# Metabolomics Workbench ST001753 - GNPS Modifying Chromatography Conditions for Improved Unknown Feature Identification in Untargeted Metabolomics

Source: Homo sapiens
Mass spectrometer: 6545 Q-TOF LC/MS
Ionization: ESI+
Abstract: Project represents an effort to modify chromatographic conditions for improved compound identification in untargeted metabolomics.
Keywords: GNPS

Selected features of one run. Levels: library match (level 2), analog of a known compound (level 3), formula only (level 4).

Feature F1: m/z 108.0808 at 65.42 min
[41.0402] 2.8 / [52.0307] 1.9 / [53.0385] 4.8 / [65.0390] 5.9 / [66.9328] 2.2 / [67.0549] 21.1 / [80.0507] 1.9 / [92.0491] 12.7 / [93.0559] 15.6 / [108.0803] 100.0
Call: The ion is C7H10N+. Confidence 1.00.
Peak assignments: 108.0803 C7H10N+ precursor; 92.0491 C6H6N+ (loss of CH4); 67.0549 C5H7+ (loss of C2H3N); 65.0390 C5H5+ (loss of C2H5N); 53.0385 C4H5+ (loss of C3H5N)

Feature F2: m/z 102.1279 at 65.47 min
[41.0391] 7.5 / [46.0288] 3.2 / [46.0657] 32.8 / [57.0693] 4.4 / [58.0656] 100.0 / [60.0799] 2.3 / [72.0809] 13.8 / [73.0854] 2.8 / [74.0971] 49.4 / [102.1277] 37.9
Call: The ion is C6H16N+. Confidence 1.00.
Peak assignments: 102.1277 C6H16N+ precursor; 74.0971 C4H12N+ (loss of C2H4); 72.0809 C4H10N+ (loss of C2H6); 58.0656 C3H8N+ (loss of C3H8); 57.0693 C4H9+ (loss of C2H7N); 46.0657 C2H8N+ (loss of C4H8); 41.0391 C3H5+ (loss of C3H11N)

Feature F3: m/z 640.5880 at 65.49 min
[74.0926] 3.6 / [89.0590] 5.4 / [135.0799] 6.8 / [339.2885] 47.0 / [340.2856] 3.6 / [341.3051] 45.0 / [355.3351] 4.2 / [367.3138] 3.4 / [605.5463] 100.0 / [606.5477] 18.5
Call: diacylglycerol; DG 18:0_18:1; C39H74O5; [M+NH4]+.
Peak assignments: 605.5463 C39H73O4+ (loss of H2O + NH3); 341.3051 C21H41O3+; 339.2885 C21H39O3+; 135.0799 C9H11O+

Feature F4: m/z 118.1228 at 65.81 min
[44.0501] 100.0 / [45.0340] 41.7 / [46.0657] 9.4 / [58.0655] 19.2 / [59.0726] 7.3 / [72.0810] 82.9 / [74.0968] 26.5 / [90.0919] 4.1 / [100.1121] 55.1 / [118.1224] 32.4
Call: [M+H]+, C6H15NO, CCN(CC)CCO, N,N-Diethylethanolamine [level 2] Isomers are not excluded.
Peak assignments: 118.1224 C6H16NO+ precursor; 100.1121 C6H14N+ (loss of H2O); 74.0968 C4H12N+ (loss of C2H4O); 72.0810 C4H10N+ (loss of C2H6O); 58.0655 C3H8N+ (loss of C3H8O); 46.0657 C2H8N+ (loss of C4H8O); 45.0340 C2H5O+ (loss of C4H11N); 44.0501 C2H6N+ (loss of C4H10O)

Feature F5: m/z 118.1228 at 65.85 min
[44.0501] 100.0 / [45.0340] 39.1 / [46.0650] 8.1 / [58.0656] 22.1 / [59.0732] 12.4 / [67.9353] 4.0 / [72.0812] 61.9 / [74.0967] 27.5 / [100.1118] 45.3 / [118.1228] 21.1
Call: Putatively N,N-Diethylethanolamine (C6H15NO, [M+H]+): CCN(CC)CCO. Compound class: Organic nitrogen compounds / Organonitrogen compounds.
Peak assignments: 118.1228 C6H16NO+ precursor; 100.1118 C6H14N+ (loss of H2O); 74.0967 C4H12N+ (loss of C2H4O); 72.0812 C4H10N+ (loss of C2H6O); 58.0656 C3H8N+ (loss of C3H8O); 46.0650 C2H8N+ (loss of C4H8O); 45.0340 C2H5O+ (loss of C4H11N); 44.0501 C2H6N+ (loss of C4H10O)

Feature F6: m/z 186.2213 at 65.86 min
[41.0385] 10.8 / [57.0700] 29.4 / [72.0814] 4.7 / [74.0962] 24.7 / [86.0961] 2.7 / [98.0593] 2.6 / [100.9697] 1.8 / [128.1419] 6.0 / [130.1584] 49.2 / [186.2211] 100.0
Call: The ion is C12H28N+. Class: Organonitrogen compounds. Confidence 1.00.
Peak assignments: 186.2211 C12H28N+ precursor; 130.1584 C8H20N+ (loss of C4H8); 86.0961 C5H12N+ (loss of C7H16); 74.0962 C4H12N+ (loss of C8H16); 72.0814 C4H10N+ (loss of C8H18); 57.0700 C4H9+ (loss of C8H19N); 41.0385 C3H5+ (loss of C9H23N)

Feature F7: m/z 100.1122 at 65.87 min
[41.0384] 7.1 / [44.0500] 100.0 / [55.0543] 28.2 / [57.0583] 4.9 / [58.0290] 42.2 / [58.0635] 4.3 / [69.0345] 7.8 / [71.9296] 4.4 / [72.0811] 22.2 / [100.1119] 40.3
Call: Likely formula C6H13N ([M+H]+, ion C6H14N+). Confidence 0.97.
Chance of each structure for C6H13N [M+H]+: CC1CCCCN1: 13%; Cyclohexylamine, NC1CCCCC1: 6%; 2,5-dimethylpyrrolidine, CC1CCC(C)N1: 3%; other: 78%
Peak assignments: 100.1119 C6H14N+ precursor; 72.0811 C4H10N+ (loss of C2H4); 55.0543 C4H7+ (loss of C2H7N); 44.0500 C2H6N+ (loss of C4H8); 41.0384 C3H5+ (loss of C3H9N)

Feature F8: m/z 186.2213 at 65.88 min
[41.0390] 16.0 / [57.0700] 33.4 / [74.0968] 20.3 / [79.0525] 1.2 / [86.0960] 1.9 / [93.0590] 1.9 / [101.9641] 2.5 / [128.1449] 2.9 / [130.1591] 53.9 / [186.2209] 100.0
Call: The ion is C12H28N+. Class: Organonitrogen compounds. Confidence 1.00.
Peak assignments: 186.2209 C12H28N+ precursor; 130.1591 C8H20N+ (loss of C4H8); 74.0968 C4H12N+ (loss of C8H16); 57.0700 C4H9+ (loss of C8H19N); 41.0390 C3H5+ (loss of C9H23N)

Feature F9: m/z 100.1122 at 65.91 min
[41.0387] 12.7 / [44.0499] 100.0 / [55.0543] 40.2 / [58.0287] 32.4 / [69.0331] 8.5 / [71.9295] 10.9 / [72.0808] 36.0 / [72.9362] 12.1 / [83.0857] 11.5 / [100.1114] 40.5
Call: Likely formula C6H13N ([M+H]+, ion C6H14N+). Confidence 0.97.
Chance of each structure for C6H13N [M+H]+: CC1CCCCN1: 13%; Cyclohexylamine, NC1CCCCC1: 6%; 2,5-dimethylpyrrolidine, CC1CCC(C)N1: 3%; other: 78%
Peak assignments: 100.1114 C6H14N+ precursor; 83.0857 C6H11+ (loss of NH3); 72.0808 C4H10N+ (loss of C2H4); 55.0543 C4H7+ (loss of C2H7N); 44.0499 C2H6N+ (loss of C4H8); 41.0387 C3H5+ (loss of C3H9N)

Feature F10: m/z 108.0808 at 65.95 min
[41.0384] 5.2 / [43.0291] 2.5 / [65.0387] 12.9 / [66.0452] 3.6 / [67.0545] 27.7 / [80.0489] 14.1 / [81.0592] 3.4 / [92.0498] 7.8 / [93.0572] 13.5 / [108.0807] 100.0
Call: C7H9N, seen as [M+H]+. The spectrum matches 2,6-Dimethylpyridine, Cc1cccc(C)n1 (MSI level 2). No standard was run, so an isomer is possible.
Peak assignments: 108.0807 C7H10N+ precursor; 93.0572 C6H7N+•; 92.0498 C6H6N+ (loss of CH4); 80.0489 C5H6N+ (loss of C2H4); 67.0545 C5H7+ (loss of C2H3N); 65.0387 C5H5+ (loss of C2H5N); 41.0384 C3H5+ (loss of C4H5N)

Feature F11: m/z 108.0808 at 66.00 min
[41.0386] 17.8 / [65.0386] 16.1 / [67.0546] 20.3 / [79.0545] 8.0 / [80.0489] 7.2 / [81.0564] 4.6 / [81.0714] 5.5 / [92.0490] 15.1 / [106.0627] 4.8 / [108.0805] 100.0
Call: C7H9N, seen as [M+H]+. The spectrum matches 2,6-Dimethylpyridine, Cc1cccc(C)n1 (MSI level 2). Regioisomers cannot be ruled out by MS2. Belongs to Pyridines and derivatives.
Peak assignments: 108.0805 C7H10N+ precursor; 92.0490 C6H6N+ (loss of CH4); 80.0489 C5H6N+ (loss of C2H4); 79.0545 C6H7+ (loss of CH3N); 67.0546 C5H7+ (loss of C2H3N); 65.0386 C5H5+ (loss of C2H5N); 41.0386 C3H5+ (loss of C4H5N)

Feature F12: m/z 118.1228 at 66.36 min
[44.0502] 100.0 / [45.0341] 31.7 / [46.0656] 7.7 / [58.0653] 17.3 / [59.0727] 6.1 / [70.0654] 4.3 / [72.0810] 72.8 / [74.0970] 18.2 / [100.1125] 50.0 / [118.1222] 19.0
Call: N,N-Diethylethanolamine, C6H15NO, [M+H]+, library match (level 2). SMILES CCN(CC)CCO.
Peak assignments: 118.1222 C6H16NO+ precursor; 100.1125 C6H14N+ (loss of H2O); 74.0970 C4H12N+ (loss of C2H4O); 72.0810 C4H10N+ (loss of C2H6O); 70.0654 C4H8N+ (loss of C2H8O); 58.0653 C3H8N+ (loss of C3H8O); 46.0656 C2H8N+ (loss of C4H8O); 45.0341 C2H5O+ (loss of C4H11N); 44.0502 C2H6N+ (loss of C4H10O)

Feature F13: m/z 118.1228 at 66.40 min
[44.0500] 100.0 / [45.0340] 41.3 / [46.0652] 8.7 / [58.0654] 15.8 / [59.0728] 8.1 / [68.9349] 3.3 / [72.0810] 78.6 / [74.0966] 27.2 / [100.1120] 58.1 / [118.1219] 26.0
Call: Neutral formula C6H15NO ([M+H]+); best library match N,N-Diethylethanolamine, SMILES CCN(CC)CCO. No standard was run, so an isomer is possible. Class: Organonitrogen compounds.
Peak assignments: 118.1219 C6H16NO+ precursor; 100.1120 C6H14N+ (loss of H2O); 74.0966 C4H12N+ (loss of C2H4O); 72.0810 C4H10N+ (loss of C2H6O); 58.0654 C3H8N+ (loss of C3H8O); 46.0652 C2H8N+ (loss of C4H8O); 45.0340 C2H5O+ (loss of C4H11N); 44.0500 C2H6N+ (loss of C4H10O)

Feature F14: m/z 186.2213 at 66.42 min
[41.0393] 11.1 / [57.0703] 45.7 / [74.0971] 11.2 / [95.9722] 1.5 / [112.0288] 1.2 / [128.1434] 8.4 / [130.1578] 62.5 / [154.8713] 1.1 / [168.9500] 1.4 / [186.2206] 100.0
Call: The ion is C12H28N+. Class: Organonitrogen compounds. Confidence 1.00.
Peak assignments: 186.2206 C12H28N+ precursor; 130.1578 C8H20N+ (loss of C4H8); 128.1434 C8H18N+ (loss of C4H10); 74.0971 C4H12N+ (loss of C8H16); 57.0703 C4H9+ (loss of C8H19N); 41.0393 C3H5+ (loss of C9H23N)

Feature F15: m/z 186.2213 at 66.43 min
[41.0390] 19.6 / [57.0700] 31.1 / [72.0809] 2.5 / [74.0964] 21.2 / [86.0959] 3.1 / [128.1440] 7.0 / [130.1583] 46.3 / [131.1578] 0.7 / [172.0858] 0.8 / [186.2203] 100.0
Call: Level 2: Tributylamine | C12H27N | [M+H]+ | N(CCCC)(CCCC)CCCC.
Peak assignments: 186.2203 C12H28N+ precursor; 130.1583 C8H20N+ (loss of C4H8); 128.1440 C8H18N+ (loss of C4H10); 86.0959 C5H12N+ (loss of C7H16); 74.0964 C4H12N+ (loss of C8H16); 72.0809 C4H10N+ (loss of C8H18); 57.0700 C4H9+ (loss of C8H19N)

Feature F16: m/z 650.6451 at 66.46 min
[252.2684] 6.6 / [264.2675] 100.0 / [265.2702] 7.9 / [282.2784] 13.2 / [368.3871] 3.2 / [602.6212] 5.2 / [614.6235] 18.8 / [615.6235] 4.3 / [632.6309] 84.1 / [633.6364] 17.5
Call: Fragments are those of a ceramide. Mass fits Cer 18:1;O2/24:0, C42H83NO3, as [M+H]+. Double-bond positions are not determined.
Peak assignments: 632.6309 C42H82NO2+ (loss of H2O); 614.6235 C42H80NO+ (loss of 2 H2O); 602.6212 C41H80NO+ (loss of CH4O2); 282.2784 C18H36NO+; 264.2675 C18H34N+; 252.2684 C17H34N+

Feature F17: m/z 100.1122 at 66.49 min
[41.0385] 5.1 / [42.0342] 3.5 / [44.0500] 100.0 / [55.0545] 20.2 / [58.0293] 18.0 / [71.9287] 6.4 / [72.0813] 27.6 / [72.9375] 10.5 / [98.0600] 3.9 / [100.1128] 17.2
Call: Likely formula C6H13N ([M+H]+, ion C6H14N+). Confidence 0.97.
Chance of each structure for C6H13N [M+H]+: CC1CCCCN1: 13%; Cyclohexylamine, NC1CCCCC1: 6%; 2,5-dimethylpyrrolidine, CC1CCC(C)N1: 3%; other: 78%
Peak assignments: 100.1128 C6H14N+ precursor; 72.0813 C4H10N+ (loss of C2H4); 55.0545 C4H7+ (loss of C2H7N); 44.0500 C2H6N+ (loss of C4H8); 41.0385 C3H5+ (loss of C3H9N)

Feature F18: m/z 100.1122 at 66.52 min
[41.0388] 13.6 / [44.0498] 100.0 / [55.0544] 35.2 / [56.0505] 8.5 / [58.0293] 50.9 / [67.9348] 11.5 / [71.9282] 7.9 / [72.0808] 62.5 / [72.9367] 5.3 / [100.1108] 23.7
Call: Likely formula C6H13N ([M+H]+, ion C6H14N+). Confidence 0.97.
Chance of each structure for C6H13N [M+H]+: CC1CCCCN1: 13%; Cyclohexylamine, NC1CCCCC1: 6%; 2,5-dimethylpyrrolidine, CC1CCC(C)N1: 3%; other: 78%
Peak assignments: 100.1108 C6H14N+ precursor; 72.0808 C4H10N+ (loss of C2H4); 55.0544 C4H7+ (loss of C2H7N); 44.0498 C2H6N+ (loss of C4H8); 41.0388 C3H5+ (loss of C3H9N)

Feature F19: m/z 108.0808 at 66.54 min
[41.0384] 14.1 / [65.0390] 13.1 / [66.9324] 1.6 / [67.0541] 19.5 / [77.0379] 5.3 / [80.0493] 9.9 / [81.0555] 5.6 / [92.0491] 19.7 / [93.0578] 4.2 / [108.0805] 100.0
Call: Level 3: C7H9N | [M+H]+ | 2,6-Dimethylpyridine or isomer | Cc1cccc(C)n1. Belongs to Organoheterocyclic compounds / Pyridines and derivatives.
Peak assignments: 108.0805 C7H10N+ precursor; 93.0578 C6H7N+•; 92.0491 C6H6N+ (loss of CH4); 80.0493 C5H6N+ (loss of C2H4); 67.0541 C5H7+ (loss of C2H3N); 65.0390 C5H5+ (loss of C2H5N); 41.0384 C3H5+ (loss of C4H5N)

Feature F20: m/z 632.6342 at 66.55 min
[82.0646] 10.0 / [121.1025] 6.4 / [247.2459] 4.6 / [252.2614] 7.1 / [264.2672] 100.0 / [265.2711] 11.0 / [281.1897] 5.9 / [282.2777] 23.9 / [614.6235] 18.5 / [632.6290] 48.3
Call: ceramide; Cer 18:1;O2/24:0; C42H83NO3; [M+H-H2O]+. Double-bond positions are not determined.
Peak assignments: 632.6290 C42H82NO2+ precursor; 614.6235 C42H80NO+ (loss of H2O); 282.2777 C18H36NO+; 264.2672 C18H34N+; 82.0646 C5H8N+

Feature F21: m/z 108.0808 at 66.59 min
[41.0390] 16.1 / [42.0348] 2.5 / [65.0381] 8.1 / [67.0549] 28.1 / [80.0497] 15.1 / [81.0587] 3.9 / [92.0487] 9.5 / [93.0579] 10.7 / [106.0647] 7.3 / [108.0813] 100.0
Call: Putatively 2,6-Dimethylpyridine (C7H9N, [M+H]+): Cc1cccc(C)n1 Isomers are not excluded. Belongs to Organoheterocyclic compounds > Pyridines and derivatives.
Peak assignments: 108.0813 C7H10N+ precursor; 93.0579 C6H7N+•; 92.0487 C6H6N+ (loss of CH4); 80.0497 C5H6N+ (loss of C2H4); 67.0549 C5H7+ (loss of C2H3N); 65.0381 C5H5+ (loss of C2H5N); 41.0390 C3H5+ (loss of C4H5N)

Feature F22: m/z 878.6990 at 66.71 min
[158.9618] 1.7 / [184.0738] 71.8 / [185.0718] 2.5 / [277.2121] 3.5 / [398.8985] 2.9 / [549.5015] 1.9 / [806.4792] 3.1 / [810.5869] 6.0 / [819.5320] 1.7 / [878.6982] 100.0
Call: Level 3: PC O-44:5 | C52H96NO7P | [M+H]+. Sum composition; the individual chains are not resolved.
Peak assignments: 878.6982 C52H97NO7P+ precursor; 184.0738 C5H15NO4P+

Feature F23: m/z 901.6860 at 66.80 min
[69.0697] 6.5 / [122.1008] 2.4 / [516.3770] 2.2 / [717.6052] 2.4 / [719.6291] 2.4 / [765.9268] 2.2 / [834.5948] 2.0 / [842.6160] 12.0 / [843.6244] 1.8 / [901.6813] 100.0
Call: Not annotated.

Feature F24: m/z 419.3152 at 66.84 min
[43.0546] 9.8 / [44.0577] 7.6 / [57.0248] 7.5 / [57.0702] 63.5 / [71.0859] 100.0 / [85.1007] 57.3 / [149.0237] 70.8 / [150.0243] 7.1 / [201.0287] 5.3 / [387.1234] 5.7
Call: Putatively Bis(3,5,5-trimethylhexyl) phthalate (C26H42O4, [M+H]+): CC(CCOC(=O)c1ccccc1C(=O)OCCC(C)CC(C)(C)C)CC(C)(C)C Regioisomers cannot be ruled out by MS2.
Peak assignments: 149.0237 C8H5O3+; 85.1007 C6H13+; 71.0859 C5H11+; 57.0702 C4H9+; 43.0546 C3H7+

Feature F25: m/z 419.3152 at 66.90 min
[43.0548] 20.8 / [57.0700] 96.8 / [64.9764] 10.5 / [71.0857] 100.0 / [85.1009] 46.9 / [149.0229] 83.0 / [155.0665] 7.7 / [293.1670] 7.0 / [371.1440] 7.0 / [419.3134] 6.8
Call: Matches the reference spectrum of Bis(3,5,5-trimethylhexyl) phthalate. Formula C26H42O4, ion [M+H]+, structure CC(CCOC(=O)c1ccccc1C(=O)OCCC(C)CC(C)(C)C)CC(C)(C)C. The spectrum does not separate it from Diisononyl phthalate (CC(C)CCCCCCOC(=O)c1ccccc1C(=O)OCCCCCCC(C)C).
Peak assignments: 419.3134 C26H43O4+ precursor; 149.0229 C8H5O3+; 85.1009 C6H13+; 71.0857 C5H11+; 57.0700 C4H9+; 43.0548 C3H7+

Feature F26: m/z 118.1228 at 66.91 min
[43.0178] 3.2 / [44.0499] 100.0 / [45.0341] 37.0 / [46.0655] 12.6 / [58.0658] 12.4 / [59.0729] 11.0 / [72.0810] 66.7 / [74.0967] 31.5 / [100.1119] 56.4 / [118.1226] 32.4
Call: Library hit: N,N-Diethylethanolamine; C6H15NO; [M+H]+; CCN(CC)CCO. No standard was run, so an isomer is possible.
Peak assignments: 118.1226 C6H16NO+ precursor; 100.1119 C6H14N+ (loss of H2O); 74.0967 C4H12N+ (loss of C2H4O); 72.0810 C4H10N+ (loss of C2H6O); 58.0658 C3H8N+ (loss of C3H8O); 46.0655 C2H8N+ (loss of C4H8O); 45.0341 C2H5O+ (loss of C4H11N); 44.0499 C2H6N+ (loss of C4H10O)

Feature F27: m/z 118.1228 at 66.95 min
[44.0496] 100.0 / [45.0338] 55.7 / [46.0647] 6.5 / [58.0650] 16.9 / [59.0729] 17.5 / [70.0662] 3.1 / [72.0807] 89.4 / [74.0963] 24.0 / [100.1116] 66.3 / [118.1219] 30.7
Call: [M+H]+ of N,N-Diethylethanolamine (C6H15NO); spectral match. CCN(CC)CCO Stereochemistry is not determined. (Organonitrogen compounds).
Peak assignments: 118.1219 C6H16NO+ precursor; 100.1116 C6H14N+ (loss of H2O); 74.0963 C4H12N+ (loss of C2H4O); 72.0807 C4H10N+ (loss of C2H6O); 58.0650 C3H8N+ (loss of C3H8O); 46.0647 C2H8N+ (loss of C4H8O); 45.0338 C2H5O+ (loss of C4H11N); 44.0496 C2H6N+ (loss of C4H10O)

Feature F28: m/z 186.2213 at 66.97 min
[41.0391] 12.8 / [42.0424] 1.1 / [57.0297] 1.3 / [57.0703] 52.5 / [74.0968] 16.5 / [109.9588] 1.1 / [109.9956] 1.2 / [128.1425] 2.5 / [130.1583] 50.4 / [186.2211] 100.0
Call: The ion is C12H28N+. Class: Organonitrogen compounds. Confidence 1.00.
Peak assignments: 186.2211 C12H28N+ precursor; 130.1583 C8H20N+ (loss of C4H8); 128.1425 C8H18N+ (loss of C4H10); 74.0968 C4H12N+ (loss of C8H16); 57.0703 C4H9+ (loss of C8H19N); 41.0391 C3H5+ (loss of C9H23N)

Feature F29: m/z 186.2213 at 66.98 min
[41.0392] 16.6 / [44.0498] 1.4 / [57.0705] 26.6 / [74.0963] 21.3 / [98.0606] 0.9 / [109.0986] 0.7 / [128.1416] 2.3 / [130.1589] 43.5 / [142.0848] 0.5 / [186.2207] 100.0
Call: The ion is C12H28N+. Confidence 1.00.
Peak assignments: 186.2207 C12H28N+ precursor; 130.1589 C8H20N+ (loss of C4H8); 74.0963 C4H12N+ (loss of C8H16); 57.0705 C4H9+ (loss of C8H19N); 41.0392 C3H5+ (loss of C9H23N)

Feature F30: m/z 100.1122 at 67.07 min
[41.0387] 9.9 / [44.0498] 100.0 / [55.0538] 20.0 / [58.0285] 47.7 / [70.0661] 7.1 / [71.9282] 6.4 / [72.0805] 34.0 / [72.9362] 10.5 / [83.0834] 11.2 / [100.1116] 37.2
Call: Likely formula C6H13N ([M+H]+, ion C6H14N+). Confidence 0.97.
Chance of each structure for C6H13N [M+H]+: CC1CCCCN1: 13%; Cyclohexylamine, NC1CCCCC1: 6%; 2,5-dimethylpyrrolidine, CC1CCC(C)N1: 3%; other: 78%
Peak assignments: 100.1116 C6H14N+ precursor; 72.0805 C4H10N+ (loss of C2H4); 55.0538 C4H7+ (loss of C2H7N); 44.0498 C2H6N+ (loss of C4H8); 41.0387 C3H5+ (loss of C3H9N)

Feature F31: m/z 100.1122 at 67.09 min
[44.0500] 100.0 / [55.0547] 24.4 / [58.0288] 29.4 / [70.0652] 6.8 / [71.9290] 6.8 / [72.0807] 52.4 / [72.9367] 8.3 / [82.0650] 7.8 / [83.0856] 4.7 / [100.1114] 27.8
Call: Likely formula C6H13N ([M+H]+, ion C6H14N+). Confidence 0.97.
Chance of each structure for C6H13N [M+H]+: CC1CCCCN1: 13%; Cyclohexylamine, NC1CCCCC1: 6%; 2,5-dimethylpyrrolidine, CC1CCC(C)N1: 3%; other: 78%
Peak assignments: 100.1114 C6H14N+ precursor; 83.0856 C6H11+ (loss of NH3); 72.0807 C4H10N+ (loss of C2H4); 70.0652 C4H8N+ (loss of C2H6); 55.0547 C4H7+ (loss of C2H7N); 44.0500 C2H6N+ (loss of C4H8)

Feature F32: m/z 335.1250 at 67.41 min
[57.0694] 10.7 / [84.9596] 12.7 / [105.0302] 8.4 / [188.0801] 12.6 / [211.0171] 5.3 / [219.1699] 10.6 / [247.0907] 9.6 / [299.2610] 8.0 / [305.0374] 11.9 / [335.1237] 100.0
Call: Unknown.

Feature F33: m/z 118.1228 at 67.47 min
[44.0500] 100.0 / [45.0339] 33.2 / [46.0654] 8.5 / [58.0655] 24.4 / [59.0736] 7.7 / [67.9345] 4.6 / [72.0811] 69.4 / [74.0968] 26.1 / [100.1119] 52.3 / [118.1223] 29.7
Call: Level 2: N,N-Diethylethanolamine | C6H15NO | [M+H]+ | CCN(CC)CCO. Class: Organic nitrogen compounds > Organonitrogen compounds.
Peak assignments: 118.1223 C6H16NO+ precursor; 100.1119 C6H14N+ (loss of H2O); 74.0968 C4H12N+ (loss of C2H4O); 72.0811 C4H10N+ (loss of C2H6O); 58.0655 C3H8N+ (loss of C3H8O); 46.0654 C2H8N+ (loss of C4H8O); 45.0339 C2H5O+ (loss of C4H11N); 44.0500 C2H6N+ (loss of C4H10O)

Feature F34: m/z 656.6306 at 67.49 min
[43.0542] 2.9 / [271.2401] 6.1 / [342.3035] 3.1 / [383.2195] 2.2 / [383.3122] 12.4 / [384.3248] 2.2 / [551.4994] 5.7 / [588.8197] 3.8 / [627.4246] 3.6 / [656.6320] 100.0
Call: No annotation.

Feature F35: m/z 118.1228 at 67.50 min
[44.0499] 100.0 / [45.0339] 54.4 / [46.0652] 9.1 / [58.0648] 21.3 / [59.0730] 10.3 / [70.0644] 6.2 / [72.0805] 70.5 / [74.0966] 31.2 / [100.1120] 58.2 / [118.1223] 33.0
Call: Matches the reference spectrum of N,N-Diethylethanolamine. Formula C6H15NO, ion [M+H]+, structure CCN(CC)CCO. Belongs to Organic nitrogen compounds > Organonitrogen compounds.
Peak assignments: 118.1223 C6H16NO+ precursor; 100.1120 C6H14N+ (loss of H2O); 74.0966 C4H12N+ (loss of C2H4O); 72.0805 C4H10N+ (loss of C2H6O); 70.0644 C4H8N+ (loss of C2H8O); 58.0648 C3H8N+ (loss of C3H8O); 46.0652 C2H8N+ (loss of C4H8O); 45.0339 C2H5O+ (loss of C4H11N); 44.0499 C2H6N+ (loss of C4H10O)

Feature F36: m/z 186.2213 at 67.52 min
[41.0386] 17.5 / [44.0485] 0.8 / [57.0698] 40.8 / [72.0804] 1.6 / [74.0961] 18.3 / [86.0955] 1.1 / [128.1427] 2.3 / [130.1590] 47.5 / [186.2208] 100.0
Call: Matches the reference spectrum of Tributylamine. Formula C12H27N, ion [M+H]+, structure CCCCN(CCCC)CCCC. No standard was run, so an isomer is possible.
Peak assignments: 186.2208 C12H28N+ precursor; 130.1590 C8H20N+ (loss of C4H8); 128.1427 C8H18N+ (loss of C4H10); 86.0955 C5H12N+ (loss of C7H16); 74.0961 C4H12N+ (loss of C8H16); 72.0804 C4H10N+ (loss of C8H18); 57.0698 C4H9+ (loss of C8H19N)

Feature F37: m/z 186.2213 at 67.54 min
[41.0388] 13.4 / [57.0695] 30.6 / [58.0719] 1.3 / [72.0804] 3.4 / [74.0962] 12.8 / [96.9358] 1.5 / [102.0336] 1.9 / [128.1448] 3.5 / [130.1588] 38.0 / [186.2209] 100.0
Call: The ion is C12H28N+. Class: Organonitrogen compounds. Confidence 1.00.
Peak assignments: 186.2209 C12H28N+ precursor; 130.1588 C8H20N+ (loss of C4H8); 74.0962 C4H12N+ (loss of C8H16); 72.0804 C4H10N+ (loss of C8H18); 57.0695 C4H9+ (loss of C8H19N); 41.0388 C3H5+ (loss of C9H23N)

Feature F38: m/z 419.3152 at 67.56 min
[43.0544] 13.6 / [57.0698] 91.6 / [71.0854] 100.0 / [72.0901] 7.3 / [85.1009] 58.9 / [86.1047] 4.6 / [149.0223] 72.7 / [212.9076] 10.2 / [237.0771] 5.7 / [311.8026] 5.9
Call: Putatively Bis(3,5,5-trimethylhexyl) phthalate (C26H42O4, [M+H]+): CC(CCOC(=O)c1ccccc1C(=O)OCCC(C)CC(C)(C)C)CC(C)(C)C The isomer Diisononyl phthalate (CC(C)CCCCCCOC(=O)c1ccccc1C(=O)OCCCCCCC(C)C) fits about as well.
Peak assignments: 149.0223 C8H5O3+; 85.1009 C6H13+; 71.0854 C5H11+; 57.0698 C4H9+; 43.0544 C3H7+
